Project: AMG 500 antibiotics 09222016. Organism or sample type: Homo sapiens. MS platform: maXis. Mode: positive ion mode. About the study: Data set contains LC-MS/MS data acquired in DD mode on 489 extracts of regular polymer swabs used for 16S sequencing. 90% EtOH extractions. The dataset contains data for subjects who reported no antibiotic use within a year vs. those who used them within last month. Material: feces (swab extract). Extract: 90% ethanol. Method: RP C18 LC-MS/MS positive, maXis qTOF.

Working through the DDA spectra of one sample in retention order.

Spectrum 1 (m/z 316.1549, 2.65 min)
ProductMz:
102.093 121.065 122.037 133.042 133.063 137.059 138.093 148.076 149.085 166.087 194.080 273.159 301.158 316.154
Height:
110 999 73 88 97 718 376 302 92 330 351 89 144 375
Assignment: C18H22NO4+; most likely C18H21NO4 as [M+H]+. No structure assigned. Class: Phenols. Estimated probability 0.93.
Chance of each structure for C18H21NO4 [M+H]+: n-dihydroferuloyltyramine, COc1cc(CCC(=O)NCCc2ccc(O)cc2)ccc1O: 0.38 | COc1ccc(CCC(=O)NCCc2ccc(O)c(O)c2)cc1: 0.05 | something else: 0.57
Peak formulas, by exact mass: 316.154 = C18H22NO4+ precursor | 194.080 = C10H12NO3+ | 166.087 = C9H12NO2+ | 148.076 = C9H10NO+ | 137.059 = C8H9O2+ | 121.065 = C8H9O+

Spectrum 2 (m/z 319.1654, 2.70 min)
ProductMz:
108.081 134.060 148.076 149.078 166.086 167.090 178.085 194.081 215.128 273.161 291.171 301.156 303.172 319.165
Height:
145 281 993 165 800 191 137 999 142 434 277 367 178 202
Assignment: C17H23N2O4+; most likely C17H22N2O4 as [M+H]+. No structure assigned. Estimated probability 0.93.
Peak formulas, by exact mass: 319.165 = C17H23N2O4+ precursor | 301.156 = C17H21N2O3+ (loss of H2O) | 291.171 = C16H23N2O3+ (loss of CO) | 215.128 = C11H19O4+ | 194.081 = C10H12NO3+ | 166.086 = C9H12NO2+ | 148.076 = C9H10NO+ | 134.060 = C8H8NO+ | 108.081 = C7H10N+

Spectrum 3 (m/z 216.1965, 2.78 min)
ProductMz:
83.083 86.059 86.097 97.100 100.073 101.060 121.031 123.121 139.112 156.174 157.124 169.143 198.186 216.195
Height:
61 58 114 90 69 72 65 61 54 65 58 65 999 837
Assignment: C12H26NO2+; most likely C12H25NO2 as [M+H]+. No structure assigned. Estimated probability 0.92.
Peak formulas, by exact mass: 216.195 = C12H26NO2+ precursor | 198.186 = C12H24NO+ (loss of H2O) | 156.174 = C10H22N+ (loss of C2H4O2) | 139.112 = C9H15O+ (loss of C3H11NO) | 101.060 = C5H9O2+ | 97.100 = C7H13+ | 86.097 = C5H12N+ | 86.059 = C4H8NO+

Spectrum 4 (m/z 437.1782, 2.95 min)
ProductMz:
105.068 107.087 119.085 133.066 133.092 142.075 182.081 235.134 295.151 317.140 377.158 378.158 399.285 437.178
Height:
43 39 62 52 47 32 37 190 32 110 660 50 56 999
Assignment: C20H30NaO9+; most likely C20H30O9 as [M+Na]+. No structure assigned. Class: Carboxylic acids and derivatives. Estimated probability 0.92.
Chance of each structure for C20H30O9 [M+Na]+: C=C(CCOC(C)=O)CC1CC(OC(C)=O)C(OC(C)=O)C(CCOC(C)=O)O1: 0.11 | CC(=O)OC(C)CC(CC(CC1CC2CC(CC(=O)O2)O1)OC(C)=O)OC(C)=O (in silico): 0.09 | CC(=O)OC(C)CC(CC(CC1CC(OC(C)=O)C=CO1)OC(C)=O)OC(C)=O (in silico): 0.05 | C=CC(CC(COC(C)=O)OC(C)=O)OC(C=C)CC(COC(C)=O)OC(C)=O: 0.04 | something else: 0.71
Peak formulas, by exact mass: 437.178 = C20H30NaO9+ precursor | 317.140 = C18H21O5+ | 295.151 = C14H24NaO5+ | 235.134 = C14H19O3+ | 119.085 = C9H11+

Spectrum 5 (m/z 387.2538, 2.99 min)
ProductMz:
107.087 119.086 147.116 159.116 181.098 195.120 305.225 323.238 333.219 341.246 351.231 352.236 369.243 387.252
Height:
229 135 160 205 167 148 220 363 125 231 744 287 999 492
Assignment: Ion formula C24H35O4+; adduct and structure open. Estimated probability 1.00.
Chance of each structure: 3a-7,12-diketo-cholanic-acid, CC(CCC(=O)O)C1CCC2C3C(=O)CC4CC(O)CCC4(C)C3CC(=O)C12C as [M+H-H2O]+: 0.14 | 3alpha-Hydroxy-12-oxo-5beta-chola-7,9(11)-dien-24-oic Acid, CC(CCC(=O)O)C1CCC2C3=CCC4CC(O)CCC4(C)C3=CC(=O)C21C as [M+H]+: 0.10 | something else: 0.76
Peak formulas, by exact mass: 387.252 = C24H35O4+ precursor | 369.243 = C24H33O3+ (loss of H2O) | 351.231 = C24H31O2+ (loss of 2 H2O) | 341.246 = C23H33O2+ (loss of CH2O2) | 333.219 = C24H29O+ (loss of 3 H2O) | 323.238 = C23H31O+ (loss of CH2O2 + H2O) | 305.225 = C23H29+ (loss of CH6O4) | 159.116 = C12H15+ | 147.116 = C11H15+ | 119.086 = C9H11+

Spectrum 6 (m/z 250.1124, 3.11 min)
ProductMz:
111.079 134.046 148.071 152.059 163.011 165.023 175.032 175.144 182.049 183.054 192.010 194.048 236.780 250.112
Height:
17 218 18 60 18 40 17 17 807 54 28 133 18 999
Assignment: C11H16N5S+; most likely C11H15N5S as [M+H]+. No structure assigned. Class: Imidazopyrimidines. Estimated probability 0.96.
Chance of each structure for C11H15N5S [M+H]+: N-(3-methylbut-2-enyl)-2-methylsulfanyl-7H-purin-6-amine, CSc1nc(NCC=C(C)C)c2[nH]cnc2n1: 0.34 | something else: 0.66
Peak formulas, by exact mass: 250.112 = C11H16N5S+ precursor | 194.048 = C7H8N5S+ (loss of C4H8) | 182.049 = C6H8N5S+ (loss of C5H8) | 165.023 = C6H5N4S+ (loss of C5H11N) | 134.046 = C5H4N5+

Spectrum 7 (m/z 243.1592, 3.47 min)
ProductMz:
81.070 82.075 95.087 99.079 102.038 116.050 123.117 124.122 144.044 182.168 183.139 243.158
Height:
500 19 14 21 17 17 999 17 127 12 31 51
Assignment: C13H23O4+; most likely C13H22O4 as [M+H]+. No structure assigned. Estimated probability 0.92.
Peak formulas, by exact mass: 243.158 = C13H23O4+ precursor | 123.117 = C9H15+ | 81.070 = C6H9+

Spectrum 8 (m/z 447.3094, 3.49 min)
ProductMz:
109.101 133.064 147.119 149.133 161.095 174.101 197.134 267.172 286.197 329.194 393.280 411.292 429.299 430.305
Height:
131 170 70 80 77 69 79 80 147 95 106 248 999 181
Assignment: Ion formula C27H43O5+; adduct and structure open. Estimated probability 0.96.
Chance of each structure for C27H42O5 [M+H]+: CC1CCC2(OC1)OC1CC3C4CCC5CC(O)CCC5(C)C4C(=O)C(O)C3(C)C1C2C: 0.21 | CC(CCC(=O)O)C1CCC2(C)C3C(=O)CC4C(C)(C)C(O)CCC4(C)C3C(=O)CC12C: 0.19 | something else: 0.60
Peak formulas, by exact mass: 430.305 = C27H42O4+• | 429.299 = C27H41O4+ (loss of H2O) | 411.292 = C27H39O3+ (loss of 2 H2O) | 393.280 = C27H37O2+ (loss of 3 H2O) | 149.133 = C11H17+ | 133.064 = C9H9O+ | 109.101 = C8H13+
